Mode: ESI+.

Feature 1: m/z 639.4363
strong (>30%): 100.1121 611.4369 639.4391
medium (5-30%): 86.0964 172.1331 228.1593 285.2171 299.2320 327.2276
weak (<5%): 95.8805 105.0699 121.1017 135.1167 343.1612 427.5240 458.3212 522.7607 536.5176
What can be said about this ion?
Assigned ions: 611.4369 C32H59N4O7+, 327.2276 C17H31N2O4+, 299.2320 C16H31N2O3+, 100.1121 C6H14N+. Ion C33H59N4O8+, likely [M+H]+ of C33H58N4O8; structure open. Confidence 0.98. Retention time: 7.0 min.
Ranked candidates for C33H58N4O8 [M+H]+: Sporidesmolide-I, CC(C)CC1N=C(O)C(C(C)C)N=C(O)C(C(C)C)OC(=O)C(CC(C)C)N(C)C(=O)C(C(C)C)N=C(O)C(C(C)C)OC1=O: 0.30; CC(C)CC1NC(=O)C(C(C)C)NC(=O)CC(C)COC(=O)C(CC(C)C)N(C)C(=O)C(C(C)C)NC(=O)C(C(C)C)OC1=O: 0.15; something else: 0.55

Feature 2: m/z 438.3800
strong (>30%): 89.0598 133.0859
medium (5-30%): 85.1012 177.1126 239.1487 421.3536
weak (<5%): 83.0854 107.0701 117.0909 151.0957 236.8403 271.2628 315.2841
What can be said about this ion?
Ion C23H52NO6+, likely [M+NH4]+ of C23H48O6; structure open. Confidence 0.98. Retention time: 7.0 min.
Ranked candidates for C23H48O6 [M+NH4]+: 2-[2-[2-[2-(2-tridecoxyethoxy)ethoxy]ethoxy]ethoxy]ethanol, CCCCCCCCCCCCCOCCOCCOCCOCCOCCO: 0.30; something else: 0.70

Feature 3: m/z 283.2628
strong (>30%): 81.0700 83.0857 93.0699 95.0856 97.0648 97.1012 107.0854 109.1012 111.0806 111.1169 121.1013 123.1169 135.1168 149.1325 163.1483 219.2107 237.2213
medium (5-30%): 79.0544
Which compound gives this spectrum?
Main product ions: 219.2107 C16H27+, 135.1168 C10H15+, 121.1013 C9H13+, 83.0857 C6H11+. C18H34O2, [M+H]+: FA 18:1 or an isomer (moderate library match). Retention time: 7.0 min.

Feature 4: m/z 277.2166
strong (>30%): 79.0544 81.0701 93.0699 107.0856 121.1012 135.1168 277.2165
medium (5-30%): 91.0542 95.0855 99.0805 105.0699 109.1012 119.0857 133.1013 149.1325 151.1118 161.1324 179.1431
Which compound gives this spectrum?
Main product ions: 135.1168 C10H15+, 121.1012 C9H13+, 107.0856 C8H11+, 93.0699 C7H9+, 81.0701 C6H9+, 79.0544 C6H7+. The ion is C18H29O2+. Confidence 1.00. Retention time: 7.2 min.

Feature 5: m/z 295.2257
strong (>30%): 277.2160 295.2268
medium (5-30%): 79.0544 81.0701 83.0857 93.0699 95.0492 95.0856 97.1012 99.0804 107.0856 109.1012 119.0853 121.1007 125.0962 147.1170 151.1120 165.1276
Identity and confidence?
Peaks explained: 277.2160 C18H29O2+, 107.0856 C8H11+, 93.0699 C7H9+, 81.0701 C6H9+. The ion is C18H31O3+. Class: Fatty Acyls. Confidence 1.00. Retention time: 7.3 min.

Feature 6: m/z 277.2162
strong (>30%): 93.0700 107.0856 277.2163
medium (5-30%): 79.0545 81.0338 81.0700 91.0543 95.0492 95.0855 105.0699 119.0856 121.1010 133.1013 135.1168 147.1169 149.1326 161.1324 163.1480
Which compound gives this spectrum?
Peaks explained: 107.0856 C8H11+, 93.0700 C7H9+, 81.0700 C6H9+, 79.0545 C6H7+. The ion is C18H29O2+. Confidence 1.00. Retention time: 7.3 min.

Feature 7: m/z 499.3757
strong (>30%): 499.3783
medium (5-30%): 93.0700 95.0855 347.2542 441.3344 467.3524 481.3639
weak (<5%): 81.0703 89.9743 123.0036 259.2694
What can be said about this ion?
Fragments: 481.3639 C30H50NaO3+, 347.2542 C20H36NaO3+, 95.0855 C7H11+, 93.0700 C7H9+. Ion formula probably C30H52NaO4+. Confidence 0.88. Retention time: 7.4 min.

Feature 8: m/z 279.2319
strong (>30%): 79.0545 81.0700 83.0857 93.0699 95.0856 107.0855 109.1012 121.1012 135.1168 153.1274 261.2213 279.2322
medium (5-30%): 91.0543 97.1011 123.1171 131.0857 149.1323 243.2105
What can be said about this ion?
The ion is C18H31O2+. Class: Fatty Acyls. Confidence 1.00. Retention time: 7.5 min.

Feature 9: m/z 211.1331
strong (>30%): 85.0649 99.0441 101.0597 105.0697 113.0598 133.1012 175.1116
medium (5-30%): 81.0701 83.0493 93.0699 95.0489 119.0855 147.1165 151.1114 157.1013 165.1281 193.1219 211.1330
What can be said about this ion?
Fragments: 133.1012 C10H13+, 99.0441 C5H7O2+, 85.0649 C5H9O+. The ion is C12H19O3+. Confidence 1.00. Retention time: 8.3 min.

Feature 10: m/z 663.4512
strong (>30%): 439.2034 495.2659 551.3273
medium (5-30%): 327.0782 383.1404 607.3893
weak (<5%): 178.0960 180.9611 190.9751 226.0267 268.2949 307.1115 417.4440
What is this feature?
Fragment formulas: 551.3273 C34H48O4P+, 495.2659 C30H40O4P+, 439.2034 C26H32O4P+. Neutral formula C42H63O4P ([M+H]+); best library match Tris(2,4-di-tert-butylphenyl)phosphate, SMILES CC(C)(C)c1ccc(OP(=O)(Oc2ccc(C(C)(C)C)cc2C(C)(C)C)Oc2ccc(C(C)(C)C)cc2C(C)(C)C)c(C(C)(C)C)c1. Retention time: 8.6 min.

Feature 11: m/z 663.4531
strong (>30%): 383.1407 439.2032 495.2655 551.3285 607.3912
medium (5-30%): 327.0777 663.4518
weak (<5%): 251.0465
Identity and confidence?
Main product ions: 551.3285 C34H48O4P+, 495.2655 C30H40O4P+, 439.2032 C26H32O4P+. Tris(2,4-di-tert-butylphenyl)phosphate, C42H63O4P, [M+H]+, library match (level 2). SMILES CC(C)(C)c1ccc(OP(=O)(Oc2ccc(C(C)(C)C)cc2C(C)(C)C)Oc2ccc(C(C)(C)C)cc2C(C)(C)C)c(C(C)(C)C)c1. Retention time: 8.7 min.

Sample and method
Organism listed for the study: Homo sapiens
MS platform: Q Exactive
Preparation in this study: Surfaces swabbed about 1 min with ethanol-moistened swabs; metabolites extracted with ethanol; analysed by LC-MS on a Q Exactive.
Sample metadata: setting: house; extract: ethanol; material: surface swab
Study: Homechem LCMS data
Repository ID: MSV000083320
